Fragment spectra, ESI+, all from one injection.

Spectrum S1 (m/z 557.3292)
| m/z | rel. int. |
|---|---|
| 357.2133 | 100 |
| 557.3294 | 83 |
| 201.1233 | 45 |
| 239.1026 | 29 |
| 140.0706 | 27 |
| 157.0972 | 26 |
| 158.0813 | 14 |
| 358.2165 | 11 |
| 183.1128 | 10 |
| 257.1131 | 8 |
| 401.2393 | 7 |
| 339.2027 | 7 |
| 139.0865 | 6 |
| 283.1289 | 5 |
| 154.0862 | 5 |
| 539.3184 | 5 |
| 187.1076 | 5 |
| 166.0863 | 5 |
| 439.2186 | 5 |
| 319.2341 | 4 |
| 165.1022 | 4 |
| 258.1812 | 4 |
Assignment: Ion C25H45N6O8+, likely [M+H]+ of C25H44N6O8; structure open. Likely class: Macrolactams. Confidence 0.98. Observed at 2.5 min.
Annotated peaks: 557.3294 precursor; 539.3184 C25H43N6O7+ (H2O lost); 439.2186 C20H31N4O7+; 401.2393 C18H33N4O6+; 357.2133 C16H29N4O5+; 339.2027 C16H27N4O4+; 319.2341 C14H31N4O4+; 283.1289 C13H19N2O5+; 258.1812 C12H24N3O3+; 257.1131 C11H17N2O5+; 239.1026 C11H15N2O4+; 201.1233 C9H17N2O3+; 187.1076 C8H15N2O3+; 183.1128 C9H15N2O2+; 166.0863 C9H12NO2+; 165.1022 C9H13N2O+; 158.0813 C7H12NO3+; 157.0972 C7H13N2O2+; 154.0862 C8H12NO2+; 140.0706 C7H10NO2+; 139.0865 C7H11N2O+

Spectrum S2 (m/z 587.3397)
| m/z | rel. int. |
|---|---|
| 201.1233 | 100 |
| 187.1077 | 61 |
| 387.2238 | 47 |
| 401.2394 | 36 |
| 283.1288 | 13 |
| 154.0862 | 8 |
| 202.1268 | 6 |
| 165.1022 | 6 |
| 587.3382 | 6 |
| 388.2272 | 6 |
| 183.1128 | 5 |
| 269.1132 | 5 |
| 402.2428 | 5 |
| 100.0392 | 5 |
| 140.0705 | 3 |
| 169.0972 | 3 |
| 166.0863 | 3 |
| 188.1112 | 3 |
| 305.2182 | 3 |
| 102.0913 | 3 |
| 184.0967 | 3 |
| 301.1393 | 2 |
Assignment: desmethylenylnocardamine, C26H46N6O9, [M+H]+, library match (level 2). SMILES O=C1CCC(=O)N(O)CCCCCNC(=O)CCC(=O)N(O)CCCCNC(=O)CCC(=O)N(O)CCCCCN1. Class: Phenylpropanoids and polyketides / Macrolactams. Observed at 2.5 min.
Annotated peaks: 587.3382 precursor; 401.2394 C18H33N4O6+; 387.2238 C17H31N4O6+; 305.2182 C13H29N4O4+; 301.1393 C13H21N2O6+; 283.1288 C13H19N2O5+; 269.1132 C12H17N2O5+; 201.1233 C9H17N2O3+; 187.1077 C8H15N2O3+; 184.0967 C9H14NO3+; 183.1128 C9H15N2O2+; 169.0972 C8H13N2O2+; 166.0863 C9H12NO2+; 165.1022 C9H13N2O+; 154.0862 C8H12NO2+; 140.0705 C7H10NO2+; 102.0913 C5H12NO+; 100.0392 C4H6NO2+

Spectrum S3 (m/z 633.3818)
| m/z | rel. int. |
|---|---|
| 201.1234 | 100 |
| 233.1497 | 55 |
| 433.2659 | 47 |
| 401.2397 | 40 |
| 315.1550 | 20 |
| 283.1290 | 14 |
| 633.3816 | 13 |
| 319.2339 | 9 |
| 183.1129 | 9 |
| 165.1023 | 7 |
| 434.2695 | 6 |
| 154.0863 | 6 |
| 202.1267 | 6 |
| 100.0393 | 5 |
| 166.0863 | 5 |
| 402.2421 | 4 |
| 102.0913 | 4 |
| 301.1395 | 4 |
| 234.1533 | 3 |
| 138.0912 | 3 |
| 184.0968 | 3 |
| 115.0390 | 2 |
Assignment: Ion C28H53N6O10+, likely [M+H]+ of C28H52N6O10; structure open. Likely class: Fatty Acyls. Confidence 0.97. Observed at 2.6 min.
Annotated peaks: 633.3816 precursor; 433.2659 C19H37N4O7+; 401.2397 C18H33N4O6+; 319.2339 C14H31N4O4+; 315.1550 C14H23N2O6+; 283.1290 C13H19N2O5+; 233.1497 C10H21N2O4+; 201.1234 C9H17N2O3+; 183.1129 C9H15N2O2+; 166.0863 C9H12NO2+; 165.1023 C9H13N2O+; 154.0863 C8H12NO2+; 100.0393 C4H6NO2+

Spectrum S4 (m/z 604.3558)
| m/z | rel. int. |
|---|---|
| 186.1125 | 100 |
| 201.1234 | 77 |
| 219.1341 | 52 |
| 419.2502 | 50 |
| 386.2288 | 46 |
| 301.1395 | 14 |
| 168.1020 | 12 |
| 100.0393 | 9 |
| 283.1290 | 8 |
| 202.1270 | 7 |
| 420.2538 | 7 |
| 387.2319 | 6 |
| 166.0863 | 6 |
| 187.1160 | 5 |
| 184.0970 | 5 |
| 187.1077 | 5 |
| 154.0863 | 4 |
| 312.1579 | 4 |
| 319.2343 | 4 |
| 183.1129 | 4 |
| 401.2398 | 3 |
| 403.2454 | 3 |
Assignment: Ion C27H50N5O10+, likely [M+H]+ of C27H49N5O10; structure open. Likely class: Fatty Acyls. Confidence 0.97. Observed at 2.8 min.
Ranked candidates for C27H49N5O10 [M+H]+: O=C(O)CCC(=O)NCCCCCN(O)C(=O)CCC(=O)NCCCCCN(O)C(=O)CCC(=O)NCCCCCO (in silico), p=0.07; CCCCCN(O)C(=O)CCC(=O)NCCCCCN(O)C(=O)CCC(=O)NCCCCCN(O)C(=O)CCC(=O)O (in silico), p=0.04; something else, p=0.89
Annotated peaks: 419.2502 C18H35N4O7+; 386.2288 C18H32N3O6+; 301.1395 C13H21N2O6+; 283.1290 C13H19N2O5+; 219.1341 C9H19N2O4+; 201.1234 C9H17N2O3+; 187.1077 C8H15N2O3+; 186.1125 C9H16NO3+; 184.0970 C9H14NO3+; 168.1020 C9H14NO2+; 166.0863 C9H12NO2+; 154.0863 C8H12NO2+; 100.0393 C4H6NO2+

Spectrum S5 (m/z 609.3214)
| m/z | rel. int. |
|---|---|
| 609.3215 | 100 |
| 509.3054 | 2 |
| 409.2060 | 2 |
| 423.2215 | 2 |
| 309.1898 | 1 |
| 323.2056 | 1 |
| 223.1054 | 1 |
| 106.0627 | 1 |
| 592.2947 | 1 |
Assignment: Tentative: desmethylenylnocardamine (C26H46N6O9, [M+Na]+), O=C1CCC(=O)N(O)CCCCCNC(=O)CCC(=O)N(O)CCCCNC(=O)CCC(=O)N(O)CCCCCN1, or a close isomer. Class: Macrolactams. Observed at 2.8 min.
Annotated peaks: 609.3215 precursor; 509.3054 C22H42N6NaO6+; 423.2215 C18H32N4NaO6+; 409.2060 C17H30N4NaO6+; 223.1054 C9H16N2NaO3+

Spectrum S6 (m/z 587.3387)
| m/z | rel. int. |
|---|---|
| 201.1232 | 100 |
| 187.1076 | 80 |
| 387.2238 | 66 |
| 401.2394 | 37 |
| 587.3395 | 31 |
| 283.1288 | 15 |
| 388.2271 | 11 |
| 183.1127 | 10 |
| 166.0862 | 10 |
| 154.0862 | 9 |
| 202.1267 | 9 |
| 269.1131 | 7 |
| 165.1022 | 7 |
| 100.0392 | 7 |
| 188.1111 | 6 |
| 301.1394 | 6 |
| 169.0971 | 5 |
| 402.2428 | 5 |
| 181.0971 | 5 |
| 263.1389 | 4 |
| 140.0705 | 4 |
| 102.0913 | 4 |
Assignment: Level 2: desmethylenylnocardamine | C26H46N6O9 | [M+H]+ | O=C1CCC(=O)N(O)CCCCCNC(=O)CCC(=O)N(O)CCCCNC(=O)CCC(=O)N(O)CCCCCN1. (Phenylpropanoids and polyketides / Macrolactams). Observed at 2.9 min.
Annotated peaks: 587.3395 precursor; 401.2394 C18H33N4O6+; 387.2238 C17H31N4O6+; 301.1394 C13H21N2O6+; 283.1288 C13H19N2O5+; 269.1131 C12H17N2O5+; 201.1232 C9H17N2O3+; 187.1076 C8H15N2O3+; 183.1127 C9H15N2O2+; 169.0971 C8H13N2O2+; 166.0862 C9H12NO2+; 165.1022 C9H13N2O+; 154.0862 C8H12NO2+; 140.0705 C7H10NO2+; 102.0913 C5H12NO+; 100.0392 C4H6NO2+

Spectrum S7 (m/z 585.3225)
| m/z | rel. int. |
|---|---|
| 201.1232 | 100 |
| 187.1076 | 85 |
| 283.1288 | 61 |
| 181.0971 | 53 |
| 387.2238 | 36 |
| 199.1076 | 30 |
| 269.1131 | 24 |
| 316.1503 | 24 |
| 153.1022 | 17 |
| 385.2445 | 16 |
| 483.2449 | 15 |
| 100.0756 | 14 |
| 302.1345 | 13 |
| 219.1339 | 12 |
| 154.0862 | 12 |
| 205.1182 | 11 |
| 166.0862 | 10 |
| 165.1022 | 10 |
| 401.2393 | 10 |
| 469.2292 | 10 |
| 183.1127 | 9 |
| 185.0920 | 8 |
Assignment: Ion C26H45N6O9+, likely [M+H]+ of C26H44N6O9; structure open. Confidence 0.96. Observed at 2.9 min.
Ranked candidates for C26H44N6O9 [M+H]+: O=C1CCC(=O)N(O)C=CCCCNC(=O)CCC(=O)N(O)CCCCCNC(=O)CCC(=O)N(O)CCCCN1 (in silico), p=0.14; something else, p=0.86
Annotated peaks: 483.2449 C22H35N4O8+; 469.2292 C21H33N4O8+; 401.2393 C18H33N4O6+; 387.2238 C17H31N4O6+; 316.1503 C13H22N3O6+; 302.1345 C12H20N3O6+; 283.1288 C13H19N2O5+; 269.1131 C12H17N2O5+; 219.1339 C9H19N2O4+; 205.1182 C8H17N2O4+; 201.1232 C9H17N2O3+; 199.1076 C9H15N2O3+; 187.1076 C8H15N2O3+; 185.0920 C8H13N2O3+; 183.1127 C9H15N2O2+; 181.0971 C9H13N2O2+; 166.0862 C9H12NO2+; 165.1022 C9H13N2O+; 154.0862 C8H12NO2+; 153.1022 C8H13N2O+; 100.0756 C5H10NO+

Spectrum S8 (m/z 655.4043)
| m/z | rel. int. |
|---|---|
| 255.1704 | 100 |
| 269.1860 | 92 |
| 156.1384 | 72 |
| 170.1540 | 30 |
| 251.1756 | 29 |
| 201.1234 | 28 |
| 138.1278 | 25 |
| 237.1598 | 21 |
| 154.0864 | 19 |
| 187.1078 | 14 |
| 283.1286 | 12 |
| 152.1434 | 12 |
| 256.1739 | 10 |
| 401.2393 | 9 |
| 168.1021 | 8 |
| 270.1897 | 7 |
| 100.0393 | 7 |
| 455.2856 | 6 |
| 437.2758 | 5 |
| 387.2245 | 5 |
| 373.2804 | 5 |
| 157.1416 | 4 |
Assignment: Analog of desmethylenylnocardamine (O=C1CCC(=O)N(O)CCCCCNC(=O)CCC(=O)N(O)CCCCNC(=O)CCC(=O)N(O)CCCCCN1); mass difference +68.0626, +C5H8. So [M+H]+ of C31H54N6O9. Treat the relationship as a lead only. Observed at 3.5 min.
Annotated peaks: 455.2856 C22H39N4O6+; 401.2393 C18H33N4O6+; 387.2245 C17H31N4O6+; 283.1286 C13H19N2O5+; 269.1860 C14H25N2O3+; 255.1704 C13H23N2O3+; 251.1756 C14H23N2O2+; 237.1598 C13H21N2O2+; 201.1234 C9H17N2O3+; 187.1078 C8H15N2O3+; 170.1540 C10H20NO+; 168.1021 C9H14NO2+; 156.1384 C9H18NO+; 154.0864 C8H12NO2+; 152.1434 C10H18N+; 138.1278 C9H16N+; 100.0393 C4H6NO2+

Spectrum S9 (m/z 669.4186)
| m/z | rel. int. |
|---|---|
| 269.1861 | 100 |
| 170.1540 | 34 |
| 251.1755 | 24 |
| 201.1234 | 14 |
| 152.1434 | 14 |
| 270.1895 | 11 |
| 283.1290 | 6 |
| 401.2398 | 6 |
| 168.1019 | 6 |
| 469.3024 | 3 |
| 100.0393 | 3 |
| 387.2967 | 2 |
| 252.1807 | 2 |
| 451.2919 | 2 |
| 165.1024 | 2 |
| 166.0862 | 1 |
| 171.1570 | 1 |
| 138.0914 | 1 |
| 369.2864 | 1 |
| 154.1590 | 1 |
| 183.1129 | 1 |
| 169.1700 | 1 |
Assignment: C32H57N6O9+ fits the precursor and fragments; [M+H]+ of C32H56N6O9. Structure not assigned. Observed at 3.6 min.
Annotated peaks: 401.2398 C18H33N4O6+; 283.1290 C13H19N2O5+; 269.1861 C14H25N2O3+; 251.1755 C14H23N2O2+; 201.1234 C9H17N2O3+; 170.1540 C10H20NO+; 168.1019 C9H14NO2+; 152.1434 C10H18N+

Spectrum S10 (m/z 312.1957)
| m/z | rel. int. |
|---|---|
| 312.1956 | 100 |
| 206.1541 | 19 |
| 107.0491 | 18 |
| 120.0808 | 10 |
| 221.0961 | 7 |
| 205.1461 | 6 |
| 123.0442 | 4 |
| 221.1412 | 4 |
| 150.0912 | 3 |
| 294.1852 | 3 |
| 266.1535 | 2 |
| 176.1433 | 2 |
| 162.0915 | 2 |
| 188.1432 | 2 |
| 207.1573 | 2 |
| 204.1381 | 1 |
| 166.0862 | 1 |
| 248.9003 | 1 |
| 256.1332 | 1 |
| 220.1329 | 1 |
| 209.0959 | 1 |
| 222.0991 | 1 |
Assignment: Ion C20H26NO2+, likely [M+H]+ of C20H25NO2; structure open. Confidence 0.85. Observed at 3.6 min.
Annotated peaks: 312.1956 precursor; 294.1852 C20H24NO+ (H2O lost); 266.1535 C18H20NO+ (C2H6O lost); 256.1332 C16H18NO2+ (C4H8 lost); 220.1329 C13H18NO2+ (C7H8 lost); 209.0959 C15H13O+; 206.1541 C13H20NO+; 205.1461 C13H19NO+•; 204.1381 C13H18NO+; 188.1432 C13H18N+; 176.1433 C12H18N+; 166.0862 C9H12NO2+; 162.0915 C10H12NO+; 150.0912 C9H12NO+; 123.0442 C7H7O2+; 120.0808 C8H10N+; 107.0491 C7H7O+

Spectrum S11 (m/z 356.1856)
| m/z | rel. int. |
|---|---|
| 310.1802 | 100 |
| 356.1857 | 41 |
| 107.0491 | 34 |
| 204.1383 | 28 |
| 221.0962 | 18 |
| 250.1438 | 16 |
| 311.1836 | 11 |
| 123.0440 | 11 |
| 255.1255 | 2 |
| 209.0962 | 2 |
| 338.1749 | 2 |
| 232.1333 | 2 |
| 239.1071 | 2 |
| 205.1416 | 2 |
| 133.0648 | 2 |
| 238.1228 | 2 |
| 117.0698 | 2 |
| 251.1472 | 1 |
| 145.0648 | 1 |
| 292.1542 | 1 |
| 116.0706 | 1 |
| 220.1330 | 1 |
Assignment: The ion is C21H26NO4+. Likely class: Carboxylic acids and derivatives. Confidence 1.00. Observed at 3.7 min.
Annotated peaks: 356.1857 precursor; 310.1802 C20H24NO2+ (CH2O2 lost); 250.1438 C14H20NO3+; 221.0962 C16H13O+; 204.1383 C13H18NO+; 123.0440 C7H7O2+; 107.0491 C7H7O+

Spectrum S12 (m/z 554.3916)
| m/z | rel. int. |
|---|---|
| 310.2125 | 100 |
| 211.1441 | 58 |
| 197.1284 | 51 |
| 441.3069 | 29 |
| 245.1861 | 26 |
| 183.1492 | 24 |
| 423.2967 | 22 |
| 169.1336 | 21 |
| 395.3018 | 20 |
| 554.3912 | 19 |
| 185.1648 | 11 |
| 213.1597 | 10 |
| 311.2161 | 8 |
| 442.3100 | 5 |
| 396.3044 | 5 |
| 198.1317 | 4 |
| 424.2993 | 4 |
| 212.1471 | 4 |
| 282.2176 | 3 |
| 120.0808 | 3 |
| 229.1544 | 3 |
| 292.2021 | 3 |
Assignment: Ion C28H52N5O6+, likely [M+H]+ of C28H51N5O6; structure open. Confidence 0.99. Observed at 3.7 min.
Annotated peaks: 554.3912 precursor; 441.3069 C22H41N4O5+; 423.2967 C22H39N4O4+; 395.3018 C21H39N4O3+; 310.2125 C16H28N3O3+; 245.1861 C12H25N2O3+; 213.1597 C11H21N2O2+; 211.1441 C11H19N2O2+; 197.1284 C10H17N2O2+; 185.1648 C10H21N2O+; 183.1492 C10H19N2O+; 169.1336 C9H17N2O+

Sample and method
Species: Streptomyces sp. CF124
Acquired on: Q Exactive
Preparation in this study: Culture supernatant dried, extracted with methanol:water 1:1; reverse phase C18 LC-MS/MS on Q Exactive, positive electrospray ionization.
Run details: extract: methanol-water (1:1); method: C18 reverse phase, positive mode, Q Exactive; strain: Streptomyces sp. CF124; material: culture supernatant; medium: R2A
Title: Populus trees 153 microbial isolates
Repository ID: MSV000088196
